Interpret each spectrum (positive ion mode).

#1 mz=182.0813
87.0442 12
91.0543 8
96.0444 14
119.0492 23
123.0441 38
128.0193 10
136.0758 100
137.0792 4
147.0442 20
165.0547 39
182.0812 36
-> Putatively Tyrosine (C9H11NO3, [M+H]+): NC(Cc1ccc(O)cc1)C(=O)O. Elutes at 0.3 min.
Assigned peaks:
  m/z 91.0543 C7H7+ (C2H5NO3 lost)
  m/z 119.0492 C8H7O+ (CH5NO2 lost)
  m/z 123.0441 C7H7O2+ (C2H5NO lost)
  m/z 136.0758 C8H10NO+ (CH2O2 lost)
  m/z 147.0442 C9H7O2+ (H2O + NH3 lost)
  m/z 165.0547 C9H9O3+ (NH3 lost)
  m/z 182.0812 C9H12NO3+ precursor

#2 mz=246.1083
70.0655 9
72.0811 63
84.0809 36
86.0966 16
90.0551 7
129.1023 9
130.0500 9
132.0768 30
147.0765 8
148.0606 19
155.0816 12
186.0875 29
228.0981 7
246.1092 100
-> Composition C9H16N3O5+; not identified further. Estimated probability 0.96. Elutes at 0.3 min.
Assigned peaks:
  m/z 70.0655 C4H8N+
  m/z 72.0811 C4H10N+
  m/z 84.0809 C5H10N+
  m/z 86.0966 C5H12N+
  m/z 90.0551 C3H8NO2+
  m/z 129.1023 C6H13N2O+
  m/z 130.0500 C5H8NO3+
  m/z 132.0768 C4H10N3O2+
  m/z 147.0765 C5H11N2O3+ (C4H5NO2 lost)
  m/z 148.0606 C5H10NO4+ (C4H6N2O lost)
  m/z 155.0816 C7H11N2O2+ (C2H5NO3 lost)
  m/z 186.0875 C7H12N3O3+ (C2H4O2 lost)
  m/z 228.0981 C9H14N3O4+ (H2O lost)
  m/z 246.1092 C9H16N3O5+ precursor

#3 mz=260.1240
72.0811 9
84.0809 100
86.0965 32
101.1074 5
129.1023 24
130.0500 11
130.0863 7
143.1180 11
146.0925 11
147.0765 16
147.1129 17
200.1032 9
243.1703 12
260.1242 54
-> Likely formula C10H17N3O5 ([M+H]+, ion C10H18N3O5+). Estimated probability 0.96. Elutes at 0.4 min.
Assigned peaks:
  m/z 72.0811 C4H10N+
  m/z 84.0809 C5H10N+
  m/z 86.0965 C5H12N+
  m/z 101.1074 C5H13N2+
  m/z 129.1023 C6H13N2O+
  m/z 130.0500 C5H8NO3+
  m/z 130.0863 C6H12NO2+
  m/z 143.1180 C7H15N2O+
  m/z 146.0925 C5H12N3O2+
  m/z 147.0765 C5H11N2O3+
  m/z 147.1129 C6H15N2O2+
  m/z 200.1032 C8H14N3O3+ (C2H4O2 lost)
  m/z 260.1242 C10H18N3O5+ precursor

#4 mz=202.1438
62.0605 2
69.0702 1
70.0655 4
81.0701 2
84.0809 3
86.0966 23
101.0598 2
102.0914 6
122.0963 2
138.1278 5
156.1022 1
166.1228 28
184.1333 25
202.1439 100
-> Likely formula C10H19NO3 ([M+H]+, ion C10H20NO3+). Estimated probability 0.88. Elutes at 0.4 min.
Assigned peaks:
  m/z 62.0605 C2H8NO+
  m/z 69.0702 C5H9+
  m/z 70.0655 C4H8N+
  m/z 81.0701 C6H9+
  m/z 84.0809 C5H10N+
  m/z 86.0966 C5H12N+
  m/z 101.0598 C5H9O2+
  m/z 102.0914 C5H12NO+
  m/z 122.0963 C8H12N+ (C2H8O3 lost)
  m/z 138.1278 C9H16N+ (CH2O2 + H2O lost)
  m/z 156.1022 C8H14NO2+ (C2H6O lost)
  m/z 166.1228 C10H16NO+ (2 H2O lost)
  m/z 184.1333 C10H18NO2+ (H2O lost)
  m/z 202.1439 C10H20NO3+ precursor

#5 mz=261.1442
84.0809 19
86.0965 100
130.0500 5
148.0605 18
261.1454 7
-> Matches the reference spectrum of Leu-Glu. Formula C11H20N2O5, ion [M+H]+, structure CC(C)CC(N)C(=O)NC(CCC(=O)O)C(=O)O. No standard was run, so an isomer is possible. Elutes at 0.4 min.
Assigned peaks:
  m/z 84.0809 C5H10N+
  m/z 86.0965 C5H12N+
  m/z 130.0500 C5H8NO3+
  m/z 148.0605 C5H10NO4+
  m/z 261.1454 C11H21N2O5+ precursor

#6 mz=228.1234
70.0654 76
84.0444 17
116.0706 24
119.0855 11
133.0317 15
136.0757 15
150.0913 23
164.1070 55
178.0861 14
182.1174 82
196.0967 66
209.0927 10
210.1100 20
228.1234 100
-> Likely formula C11H17NO4 ([M+H]+, ion C11H18NO4+). Estimated probability 0.93. Elutes at 0.7 min.
Assigned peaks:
  m/z 70.0654 C4H8N+
  m/z 84.0444 C4H6NO+
  m/z 116.0706 C5H10NO2+
  m/z 119.0855 C9H11+
  m/z 136.0757 C8H10NO+ (C3H8O3 lost)
  m/z 150.0913 C9H12NO+ (C2H6O3 lost)
  m/z 164.1070 C10H14NO+ (CH2O2 + H2O lost)
  m/z 178.0861 C10H12NO2+ (CH6O2 lost)
  m/z 182.1174 C10H16NO2+ (CH2O2 lost)
  m/z 196.0967 C10H14NO3+ (CH4O lost)
  m/z 228.1234 C11H18NO4+ precursor

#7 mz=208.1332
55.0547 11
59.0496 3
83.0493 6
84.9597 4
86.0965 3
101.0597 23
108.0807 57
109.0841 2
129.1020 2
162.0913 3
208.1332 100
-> Composition C12H18NO2+; not identified further. Estimated probability 1.00. Elutes at 0.7 min.
Assigned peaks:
  m/z 55.0547 C4H7+
  m/z 59.0496 C3H7O+
  m/z 83.0493 C5H7O+
  m/z 86.0965 C5H12N+
  m/z 101.0597 C5H9O2+
  m/z 108.0807 C7H10N+
  m/z 162.0913 C10H12NO+ (C2H6O lost)
  m/z 208.1332 C12H18NO2+ precursor

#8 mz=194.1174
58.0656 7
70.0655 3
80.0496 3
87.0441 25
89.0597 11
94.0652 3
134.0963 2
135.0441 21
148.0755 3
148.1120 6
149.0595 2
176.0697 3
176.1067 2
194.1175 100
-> Likely formula C11H15NO2 ([M+H]+, ion C11H16NO2+). Estimated probability 0.84. Elutes at 0.7 min.
Assigned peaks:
  m/z 58.0656 C3H8N+
  m/z 70.0655 C4H8N+
  m/z 80.0496 C5H6N+
  m/z 87.0441 C4H7O2+
  m/z 94.0652 C6H8N+
  m/z 134.0963 C9H12N+ (C2H4O2 lost)
  m/z 135.0441 C8H7O2+ (C3H9N lost)
  m/z 148.0755 C9H10NO+ (C2H6O lost)
  m/z 148.1120 C10H14N+ (CH2O2 lost)
  m/z 149.0595 C9H9O2+ (C2H7N lost)
  m/z 176.1067 C11H14NO+ (H2O lost)
  m/z 194.1175 C11H16NO2+ precursor

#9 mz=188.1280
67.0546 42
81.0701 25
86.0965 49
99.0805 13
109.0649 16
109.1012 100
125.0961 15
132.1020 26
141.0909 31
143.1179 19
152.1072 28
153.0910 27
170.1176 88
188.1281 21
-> Best ion formula, uncertain: C9H18NO3+. Estimated probability 0.81. Elutes at 0.8 min.
Assigned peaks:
  m/z 67.0546 C5H7+
  m/z 81.0701 C6H9+
  m/z 86.0965 C5H12N+
  m/z 99.0805 C6H11O+ (C3H7NO2 lost)
  m/z 109.0649 C7H9O+ (C2H9NO2 lost)
  m/z 109.1012 C8H13+ (CH5NO3 lost)
  m/z 125.0961 C8H13O+ (CH5NO2 lost)
  m/z 132.1020 C6H14NO2+ (C3H4O lost)
  m/z 141.0909 C8H13O2+ (CH5NO lost)
  m/z 152.1072 C9H14NO+ (2 H2O lost)
  m/z 153.0910 C9H13O2+ (H2O + NH3 lost)
  m/z 170.1176 C9H16NO2+ (H2O lost)
  m/z 188.1281 C9H18NO3+ precursor

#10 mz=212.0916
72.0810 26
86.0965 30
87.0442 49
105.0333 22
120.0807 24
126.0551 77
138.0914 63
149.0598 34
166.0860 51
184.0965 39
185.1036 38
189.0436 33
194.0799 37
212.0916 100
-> Likely formula C10H13NO4 ([M+H]+, ion C10H14NO4+). Estimated probability 0.87. Elutes at 0.9 min.
Chance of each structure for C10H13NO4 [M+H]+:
  4-(3,4-dimethyl-2,5-dioxopyrrol-1-yl)butanoic acid, CC1=C(C)C(=O)N(CCCC(=O)O)C1=O, p=0.05
  CC12C(O)=NC(=O)C1(CO)C1CCC2O1, p=0.04
  methyldopa, CC(N)(Cc1ccc(O)c(O)c1)C(=O)O, p=0.03
  not listed, p=0.88
Assigned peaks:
  m/z 72.0810 C4H10N+
  m/z 87.0442 C4H7O2+
  m/z 105.0333 C7H5O+
  m/z 120.0807 C8H10N+ (C2H4O4 lost)
  m/z 126.0551 C6H8NO2+ (C4H6O2 lost)
  m/z 138.0914 C8H12NO+ (C2H2O3 lost)
  m/z 149.0598 C9H9O2+ (CH5NO2 lost)
  m/z 166.0860 C9H12NO2+ (CH2O2 lost)
  m/z 184.0965 C9H14NO3+ (CO lost)
  m/z 212.0916 C10H14NO4+ precursor

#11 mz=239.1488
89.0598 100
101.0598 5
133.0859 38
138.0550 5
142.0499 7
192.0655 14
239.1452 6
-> Composition C10H23O6+; not identified further. May be an in-source fragment. Estimated probability 0.99. Elutes at 1.0 min.
Assigned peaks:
  m/z 89.0598 C4H9O2+
  m/z 101.0598 C5H9O2+
  m/z 133.0859 C6H13O3+

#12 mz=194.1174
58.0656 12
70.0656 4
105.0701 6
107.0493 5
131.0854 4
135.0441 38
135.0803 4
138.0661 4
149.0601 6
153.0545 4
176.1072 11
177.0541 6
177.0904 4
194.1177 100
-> Composition C11H16NO2+; not identified further. Estimated probability 0.99. Elutes at 1.2 min.
Assigned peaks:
  m/z 58.0656 C3H8N+
  m/z 70.0656 C4H8N+
  m/z 105.0701 C8H9+ (C3H7NO2 lost)
  m/z 107.0493 C7H7O+ (C4H9NO lost)
  m/z 131.0854 C10H11+ (CH5NO2 lost)
  m/z 135.0441 C8H7O2+ (C3H9N lost)
  m/z 135.0803 C9H11O+ (C2H5NO lost)
  m/z 149.0601 C9H9O2+ (C2H7N lost)
  m/z 176.1072 C11H14NO+ (H2O lost)
  m/z 177.0904 C11H13O2+ (NH3 lost)
  m/z 194.1177 C11H16NO2+ precursor

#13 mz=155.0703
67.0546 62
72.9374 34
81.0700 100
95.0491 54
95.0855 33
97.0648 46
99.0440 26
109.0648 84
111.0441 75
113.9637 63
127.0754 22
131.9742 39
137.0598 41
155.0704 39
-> Composition C8H11O3+; not identified further. Estimated probability 1.00. Elutes at 1.3 min.
Assigned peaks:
  m/z 67.0546 C5H7+ (C3H4O3 lost)
  m/z 81.0700 C6H9+ (C2H2O3 lost)
  m/z 95.0491 C6H7O+ (C2H4O2 lost)
  m/z 97.0648 C6H9O+ (C2H2O2 lost)
  m/z 99.0440 C5H7O2+ (C3H4O lost)
  m/z 109.0648 C7H9O+ (CH2O2 lost)
  m/z 111.0441 C6H7O2+ (C2H4O lost)
  m/z 127.0754 C7H11O2+ (CO lost)
  m/z 137.0598 C8H9O2+ (H2O lost)
  m/z 155.0704 C8H11O3+ precursor

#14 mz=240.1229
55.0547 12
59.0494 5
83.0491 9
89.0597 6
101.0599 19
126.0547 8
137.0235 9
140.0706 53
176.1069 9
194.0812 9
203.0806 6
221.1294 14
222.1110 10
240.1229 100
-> Likely formula C12H17NO4 ([M+H]+, ion C12H18NO4+). Estimated probability 0.84. Elutes at 1.4 min.
Assigned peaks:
  m/z 55.0547 C4H7+
  m/z 59.0494 C3H7O+
  m/z 83.0491 C5H7O+
  m/z 89.0597 C4H9O2+
  m/z 101.0599 C5H9O2+
  m/z 126.0547 C6H8NO2+
  m/z 137.0235 C7H5O3+
  m/z 140.0706 C7H10NO2+
  m/z 176.1069 C11H14NO+ (CH2O2 + H2O lost)
  m/z 194.0812 C10H12NO3+ (C2H6O lost)
  m/z 240.1229 C12H18NO4+ precursor

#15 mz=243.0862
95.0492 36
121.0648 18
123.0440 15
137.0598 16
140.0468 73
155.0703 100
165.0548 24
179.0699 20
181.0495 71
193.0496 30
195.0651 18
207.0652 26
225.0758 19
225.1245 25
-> Ion C11H15O6+; neutral C11H14O6, RDBE 5; structure open. Elutes at 1.4 min.
Assigned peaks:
  m/z 95.0492 C6H7O+
  m/z 121.0648 C8H9O+
  m/z 123.0440 C7H7O2+
  m/z 137.0598 C8H9O2+
  m/z 140.0468 C7H8O3+•
  m/z 155.0703 C8H11O3+ (C3H4O3 lost)
  m/z 165.0548 C9H9O3+ (C2H6O3 lost)
  m/z 179.0699 C10H11O3+ (CH2O2 + H2O lost)
  m/z 181.0495 C9H9O4+ (C2H6O2 lost)
  m/z 193.0496 C10H9O4+ (CH6O2 lost)
  m/z 195.0651 C10H11O4+ (CH4O2 lost)
  m/z 207.0652 C11H11O4+ (2 H2O lost)
  m/z 225.0758 C11H13O5+ (H2O lost)

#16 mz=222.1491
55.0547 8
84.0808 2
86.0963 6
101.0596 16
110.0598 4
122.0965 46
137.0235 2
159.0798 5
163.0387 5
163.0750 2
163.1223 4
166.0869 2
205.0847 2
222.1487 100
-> Composition C13H20NO2+; not identified further. Estimated probability 0.95. Elutes at 1.4 min.
Assigned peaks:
  m/z 55.0547 C4H7+
  m/z 84.0808 C5H10N+
  m/z 86.0963 C5H12N+
  m/z 101.0596 C5H9O2+
  m/z 110.0598 C6H8NO+
  m/z 122.0965 C8H12N+
  m/z 159.0798 C11H11O+ (C2H9NO lost)
  m/z 163.0750 C10H11O2+ (C3H9N lost)
  m/z 166.0869 C9H12NO2+ (C4H8 lost)
  m/z 222.1487 C13H20NO2+ precursor

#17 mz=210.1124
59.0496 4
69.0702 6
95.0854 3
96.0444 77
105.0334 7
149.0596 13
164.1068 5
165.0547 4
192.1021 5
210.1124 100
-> Composition C11H16NO3+; not identified further. Estimated probability 0.96. Elutes at 1.5 min.
Chance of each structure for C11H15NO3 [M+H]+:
  N,N-bis(2-hydroxyethyl)benzamide, O=C(c1ccccc1)N(CCO)CCO, p=0.21
  not listed, p=0.79
Assigned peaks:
  m/z 59.0496 C3H7O+
  m/z 69.0702 C5H9+
  m/z 95.0854 C7H11+
  m/z 96.0444 C5H6NO+
  m/z 105.0334 C7H5O+
  m/z 149.0596 C9H9O2+ (C2H7NO lost)
  m/z 164.1068 C10H14NO+ (CH2O2 lost)
  m/z 165.0547 C9H9O3+ (C2H7N lost)
  m/z 192.1021 C11H14NO2+ (H2O lost)
  m/z 210.1124 C11H16NO3+ precursor

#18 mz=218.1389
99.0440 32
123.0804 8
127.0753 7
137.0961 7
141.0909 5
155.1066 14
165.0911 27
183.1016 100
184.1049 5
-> Likely formula C10H16O4 ([M+NH4]+, ion C10H20NO4+). Estimated probability 0.99. Elutes at 1.6 min.
Chance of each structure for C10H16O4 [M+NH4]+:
  6,9-dioxo-decanoic acid, CC(=O)CCC(=O)CCCCC(=O)O, p=0.18
  not listed, p=0.82
Assigned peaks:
  m/z 99.0440 C5H7O2+
  m/z 123.0804 C8H11O+ (C2H9NO3 lost)
  m/z 127.0753 C7H11O2+ (C3H9NO2 lost)
  m/z 137.0961 C9H13O+ (CH7NO3 lost)
  m/z 141.0909 C8H13O2+ (C2H7NO2 lost)
  m/z 155.1066 C9H15O2+ (CH5NO2 lost)
  m/z 165.0911 C10H13O2+ (2 H2O + NH3 lost)
  m/z 183.1016 C10H15O3+ (H2O + NH3 lost)

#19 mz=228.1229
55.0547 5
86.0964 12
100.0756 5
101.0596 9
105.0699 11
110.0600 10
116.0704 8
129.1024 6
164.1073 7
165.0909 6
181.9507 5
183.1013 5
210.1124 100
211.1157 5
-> Likely formula C11H17NO4 ([M+H]+, ion C11H18NO4+). Estimated probability 0.92. Elutes at 1.7 min.
Assigned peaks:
  m/z 55.0547 C4H7+
  m/z 86.0964 C5H12N+
  m/z 100.0756 C5H10NO+
  m/z 101.0596 C5H9O2+
  m/z 105.0699 C8H9+
  m/z 110.0600 C6H8NO+
  m/z 116.0704 C5H10NO2+
  m/z 164.1073 C10H14NO+ (CH2O2 + H2O lost)
  m/z 165.0909 C10H13O2+ (CH5NO2 lost)
  m/z 183.1013 C10H15O3+ (CH3NO lost)
  m/z 210.1124 C11H16NO3+ (H2O lost)

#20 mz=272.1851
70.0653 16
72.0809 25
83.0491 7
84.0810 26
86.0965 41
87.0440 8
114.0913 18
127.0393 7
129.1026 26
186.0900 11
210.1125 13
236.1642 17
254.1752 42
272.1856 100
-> Composition C14H26NO4+; not identified further. Estimated probability 0.91. Elutes at 1.7 min.
Assigned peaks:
  m/z 70.0653 C4H8N+
  m/z 72.0809 C4H10N+
  m/z 83.0491 C5H7O+
  m/z 84.0810 C5H10N+
  m/z 86.0965 C5H12N+
  m/z 87.0440 C4H7O2+
  m/z 114.0913 C6H12NO+
  m/z 127.0393 C6H7O3+
  m/z 210.1125 C11H16NO3+ (C3H10O lost)
  m/z 236.1642 C14H22NO2+ (2 H2O lost)
  m/z 254.1752 C14H24NO3+ (H2O lost)
  m/z 272.1856 C14H26NO4+ precursor

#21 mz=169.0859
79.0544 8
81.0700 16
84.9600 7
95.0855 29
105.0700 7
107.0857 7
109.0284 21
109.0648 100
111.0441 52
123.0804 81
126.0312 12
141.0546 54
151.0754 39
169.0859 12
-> Composition C9H13O3+; not identified further. May be an in-source fragment. Estimated probability 1.00. Elutes at 1.7 min.
Assigned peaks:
  m/z 79.0544 C6H7+ (C3H6O3 lost)
  m/z 81.0700 C6H9+ (C3H4O3 lost)
  m/z 95.0855 C7H11+ (C2H2O3 lost)
  m/z 105.0700 C8H9+ (CH2O2 + H2O lost)
  m/z 107.0857 C8H11+ (CH2O3 lost)
  m/z 109.0284 C6H5O2+ (C3H8O lost)
  m/z 109.0648 C7H9O+ (C2H4O2 lost)
  m/z 111.0441 C6H7O2+ (C3H6O lost)
  m/z 123.0804 C8H11O+ (CH2O2 lost)
  m/z 126.0312 C6H6O3+•
  m/z 141.0546 C7H9O3+ (C2H4 lost)
  m/z 151.0754 C9H11O2+ (H2O lost)
  m/z 169.0859 C9H13O3+ precursor

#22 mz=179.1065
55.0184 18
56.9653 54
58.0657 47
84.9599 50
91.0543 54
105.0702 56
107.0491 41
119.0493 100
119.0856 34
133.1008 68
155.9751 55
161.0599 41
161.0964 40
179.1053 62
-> Composition C11H15O2+; not identified further. Estimated probability 1.00. Elutes at 1.7 min.
Assigned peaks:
  m/z 55.0184 C3H3O+
  m/z 91.0543 C7H7+ (C4H8O2 lost)
  m/z 105.0702 C8H9+ (C3H6O2 lost)
  m/z 107.0491 C7H7O+ (C4H8O lost)
  m/z 119.0493 C8H7O+ (C3H8O lost)
  m/z 119.0856 C9H11+ (C2H4O2 lost)
  m/z 133.1008 C10H13+ (CH2O2 lost)
  m/z 161.0964 C11H13O+ (H2O lost)
  m/z 179.1053 C11H15O2+ precursor

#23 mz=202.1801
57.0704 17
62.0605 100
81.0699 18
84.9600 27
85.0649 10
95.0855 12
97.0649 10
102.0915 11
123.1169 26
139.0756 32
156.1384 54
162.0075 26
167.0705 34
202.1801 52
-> Likely formula C11H23NO2 ([M+H]+, ion C11H24NO2+). Estimated probability 0.91. Elutes at 1.8 min.
Chance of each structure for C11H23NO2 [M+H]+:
  N-(2-hydroxyethyl)nonanamide, CCCCCCCCC(=O)NCCO, p=0.43
  4-Hydroxy-1-(2-hydroxyethyl)-2,2,6,6-tetramethylpiperidine, CC1(C)CC(O)CC(C)(C)N1CCO, p=0.06
  N-(2-hydroxyethyl)-7-methyloctanamide, CC(C)CCCCCC(=O)NCCO, p=0.04
  not listed, p=0.47
Assigned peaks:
  m/z 57.0704 C4H9+
  m/z 62.0605 C2H8NO+
  m/z 81.0699 C6H9+
  m/z 85.0649 C5H9O+
  m/z 95.0855 C7H11+
  m/z 97.0649 C6H9O+
  m/z 102.0915 C5H12NO+
  m/z 123.1169 C9H15+ (C2H9NO2 lost)
  m/z 156.1384 C9H18NO+ (C2H6O lost)
  m/z 202.1801 C11H24NO2+ precursor

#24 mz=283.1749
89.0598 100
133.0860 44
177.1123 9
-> [M+H]+, C12H26O7, O(CCO)CCOCCOCCOCCOCCO, Hexaethylene glycol [level 2]. Elutes at 1.8 min.
Assigned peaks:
  m/z 89.0598 C4H9O2+
  m/z 133.0860 C6H13O3+
  m/z 177.1123 C8H17O4+

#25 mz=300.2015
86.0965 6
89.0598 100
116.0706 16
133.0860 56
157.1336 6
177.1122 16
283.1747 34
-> Best structure, with high confidence: Hexaethylene glycol, OCCOCCOCCOCCOCCOCCO (C12H26O7, [M+NH4]+). Estimated probability 0.98. Elutes at 1.9 min.
Chance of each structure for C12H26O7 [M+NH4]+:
  Hexaethylene glycol, OCCOCCOCCOCCOCCOCCO, p=0.98
  not listed, p=0.02
Assigned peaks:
  m/z 89.0598 C4H9O2+
  m/z 133.0860 C6H13O3+
  m/z 283.1747 C12H27O7+ (NH3 lost)

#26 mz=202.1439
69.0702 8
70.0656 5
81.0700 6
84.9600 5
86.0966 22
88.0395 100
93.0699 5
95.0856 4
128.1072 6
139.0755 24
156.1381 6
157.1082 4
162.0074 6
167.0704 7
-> Best ion formula, uncertain: C10H20NO3+. Estimated probability 0.81. Elutes at 1.9 min.
Assigned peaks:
  m/z 69.0702 C5H9+
  m/z 70.0656 C4H8N+
  m/z 81.0700 C6H9+
  m/z 86.0966 C5H12N+
  m/z 88.0395 C3H6NO2+
  m/z 93.0699 C7H9+
  m/z 95.0856 C7H11+
  m/z 128.1072 C7H14NO+ (C3H6O2 lost)
  m/z 139.0755 C8H11O2+ (C2H9NO lost)
  m/z 156.1381 C9H18NO+ (CH2O2 lost)

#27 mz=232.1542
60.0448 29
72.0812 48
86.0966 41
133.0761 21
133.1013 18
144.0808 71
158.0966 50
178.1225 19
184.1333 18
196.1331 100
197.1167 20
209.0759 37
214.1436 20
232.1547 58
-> Composition C11H22NO4+; not identified further. Estimated probability 0.96. Elutes at 2.1 min.
Assigned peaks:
  m/z 60.0448 C2H6NO+
  m/z 72.0812 C4H10N+
  m/z 86.0966 C5H12N+
  m/z 133.1013 C10H13+ (CH9NO4 lost)
  m/z 144.0808 C10H10N+ (CH12O4 lost)
  m/z 178.1225 C11H16NO+ (3 H2O lost)
  m/z 184.1333 C10H18NO2+ (CH4O2 lost)
  m/z 196.1331 C11H18NO2+ (2 H2O lost)
  m/z 197.1167 C11H17O3+ (H2O + NH3 lost)
  m/z 214.1436 C11H20NO3+ (H2O lost)
  m/z 232.1547 C11H22NO4+ precursor

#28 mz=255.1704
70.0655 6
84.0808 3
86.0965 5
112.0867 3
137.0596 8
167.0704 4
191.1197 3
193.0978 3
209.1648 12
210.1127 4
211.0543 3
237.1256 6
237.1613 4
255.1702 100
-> Best ion formula, uncertain: C13H23N2O3+. Estimated probability 0.83. Elutes at 2.2 min.
Assigned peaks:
  m/z 70.0655 C4H8N+
  m/z 84.0808 C5H10N+
  m/z 86.0965 C5H12N+
  m/z 137.0596 C8H9O2+
  m/z 167.0704 C9H11O3+ (C4H12N2 lost)
  m/z 193.0978 C10H13N2O2+ (C3H10O lost)
  m/z 209.1648 C12H21N2O+ (CH2O2 lost)
  m/z 210.1127 C11H16NO3+ (C2H7N lost)
  m/z 255.1702 C13H23N2O3+ precursor

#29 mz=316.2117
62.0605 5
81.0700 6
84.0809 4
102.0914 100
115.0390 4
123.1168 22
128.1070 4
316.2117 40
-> Likely formula C16H29NO5 ([M+H]+, ion C16H30NO5+). Estimated probability 0.91. Elutes at 2.2 min.
Chance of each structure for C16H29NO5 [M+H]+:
  COC(=O)CCC(=O)OCCN1C(C)(C)CC(O)CC1(C)C, p=0.11
  CC1(C)CC(OC(=O)CCCC(=O)O)CC(C)(C)N1CCO (in silico), p=0.03
  COC(=O)CCC(=O)OC1CC(C)(C)N(CCO)C(C)(C)C1 (in silico), p=0.03
  not listed, p=0.83
Assigned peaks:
  m/z 62.0605 C2H8NO+
  m/z 81.0700 C6H9+
  m/z 84.0809 C5H10N+
  m/z 102.0914 C5H12NO+
  m/z 115.0390 C5H7O3+
  m/z 123.1168 C9H15+
  m/z 128.1070 C7H14NO+
  m/z 316.2117 C16H30NO5+ precursor

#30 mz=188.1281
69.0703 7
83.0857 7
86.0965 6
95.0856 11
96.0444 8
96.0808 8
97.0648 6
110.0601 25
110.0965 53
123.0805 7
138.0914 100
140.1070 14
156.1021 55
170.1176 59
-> Likely formula C9H17NO3 ([M+H]+, ion C9H18NO3+). Estimated probability 0.99. Elutes at 2.2 min.
Assigned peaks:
  m/z 69.0703 C5H9+
  m/z 83.0857 C6H11+
  m/z 86.0965 C5H12N+
  m/z 95.0856 C7H11+ (C2H7NO3 lost)
  m/z 96.0444 C5H6NO+ (C4H12O2 lost)
  m/z 96.0808 C6H10N+ (C3H8O3 lost)
  m/z 97.0648 C6H9O+ (C3H9NO2 lost)
  m/z 110.0601 C6H8NO+ (C3H10O2 lost)
  m/z 110.0965 C7H12N+ (C2H6O3 lost)
  m/z 123.0805 C8H11O+ (CH7NO2 lost)
  m/z 138.0914 C8H12NO+ (CH6O2 lost)
  m/z 140.1070 C8H14NO+ (CH4O2 lost)
  m/z 156.1021 C8H14NO2+ (CH4O lost)
  m/z 170.1176 C9H16NO2+ (H2O lost)

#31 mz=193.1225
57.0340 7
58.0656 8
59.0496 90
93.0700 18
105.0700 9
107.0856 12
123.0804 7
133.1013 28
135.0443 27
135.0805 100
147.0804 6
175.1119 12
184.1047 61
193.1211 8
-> Composition C12H17O2+; not identified further. Estimated probability 1.00. Elutes at 2.2 min.
Assigned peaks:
  m/z 57.0340 C3H5O+
  m/z 59.0496 C3H7O+
  m/z 93.0700 C7H9+
  m/z 105.0700 C8H9+ (C4H8O2 lost)
  m/z 107.0856 C8H11+ (C4H6O2 lost)
  m/z 123.0804 C8H11O+ (C4H6O lost)
  m/z 133.1013 C10H13+ (C2H4O2 lost)
  m/z 135.0443 C8H7O2+ (C4H10 lost)
  m/z 135.0805 C9H11O+ (C3H6O lost)
  m/z 147.0804 C10H11O+ (C2H6O lost)
  m/z 175.1119 C12H15O+ (H2O lost)
  m/z 193.1211 C12H17O2+ precursor

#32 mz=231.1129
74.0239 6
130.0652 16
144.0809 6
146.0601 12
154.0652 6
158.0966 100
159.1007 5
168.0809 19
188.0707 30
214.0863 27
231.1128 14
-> [M+H]+, C13H14N2O2, N1C(C(=O)O)Cc2c([nH]c3ccccc23)C1C, Tetrahydroharman-3-carboxylic acid [level 2]. Elutes at 2.4 min.
Assigned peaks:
  m/z 74.0239 C2H4NO2+
  m/z 130.0652 C9H8N+ indolylmethyl (quinolinium)
  m/z 144.0809 C10H10N+ (C3H5NO2 lost)
  m/z 146.0601 C9H8NO+ (C4H7NO lost)
  m/z 154.0652 C11H8N+ (C2H7NO2 lost)
  m/z 158.0966 C11H12N+ (C2H3NO2 lost)
  m/z 168.0809 C12H10N+ (CH5NO2 lost)
  m/z 188.0707 C11H10NO2+ (C2H5N lost)
  m/z 214.0863 C13H12NO2+ (NH3 lost)
  m/z 231.1128 C13H15N2O2+ precursor

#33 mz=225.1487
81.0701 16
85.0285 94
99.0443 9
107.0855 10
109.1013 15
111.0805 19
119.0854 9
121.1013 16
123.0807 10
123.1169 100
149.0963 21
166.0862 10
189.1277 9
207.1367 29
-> Composition C13H21O3+; not identified further. Estimated probability 1.00. Elutes at 2.4 min.
Assigned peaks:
  m/z 81.0701 C6H9+
  m/z 85.0285 C4H5O2+
  m/z 99.0443 C5H7O2+
  m/z 107.0855 C8H11+
  m/z 109.1013 C8H13+
  m/z 111.0805 C7H11O+
  m/z 119.0854 C9H11+
  m/z 121.1013 C9H13+
  m/z 123.0807 C8H11O+
  m/z 123.1169 C9H15+
  m/z 149.0963 C10H13O+ (C3H8O2 lost)
  m/z 189.1277 C13H17O+ (2 H2O lost)

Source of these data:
Organism or sample type: Homo sapiens
MS platform: Q Exactive
Dose: 20 mg feces
Method: C18 RP-UHPLC Q Exactive positive
Material: feces
Study: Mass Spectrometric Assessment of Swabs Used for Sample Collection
Keywords: Swab, metabolomics, GNPS, feces
